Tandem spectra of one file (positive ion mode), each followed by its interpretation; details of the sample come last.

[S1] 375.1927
strong (>30%): 315.135 [C17H19N2O4+] 344.173
medium (5-30%): 162.058 176.072 177.077 182.118 [C10H16NO2+] 273.159 [C16H21N2O2+] 316.138 345.178 375.190 [C20H27N2O5+ (precursor)]
What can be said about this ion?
Level 3: C20H26N2O5 | [M+H]+ | CCC1NC2CC3(C(=O)N(OC)c4cc(OC)ccc43)C3OCC2C1C3O or isomer. Class: Gelsemium alkaloids. It comes off at 2.8 min.

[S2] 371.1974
strong (>30%): 277.132 [C18H17N2O+] 295.144 [C18H19N2O2+] 340.179 342.154 371.198 [C21H27N2O4+ (precursor)]
medium (5-30%): 95.072 208.080 246.093 278.139 [C15H20NO4+] 341.179
What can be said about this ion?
Ion C21H27N2O4+, likely [M+H]+ of C21H26N2O4; structure open. (p = 0.95). It comes off at 2.9 min.
Possible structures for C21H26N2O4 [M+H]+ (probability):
CON1C(=O)C2(c3ccccc31)C1CC3C(CO1)C1C2C3(C(C)O)CN1C (35%)
not listed (65%)

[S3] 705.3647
strong (>30%): 322.171 353.185 [C21H25N2O3+] 354.191
medium (5-30%): 291.159 323.173 355.194
weak (<5%): 304.160 602.040
Which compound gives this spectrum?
Ion formula C42H49N4O6+; adduct and structure open. (p = 0.96). It comes off at 3.1 min.

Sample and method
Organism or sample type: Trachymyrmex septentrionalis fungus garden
Mass spectrometer: maXis
Method: C18 UHPLC, maXis Q-TOF ESI
Material: fungus garden
Extract: DCM:MeOH 2:1
Dataset: 20180213 NSF FGA metadata MassIVE
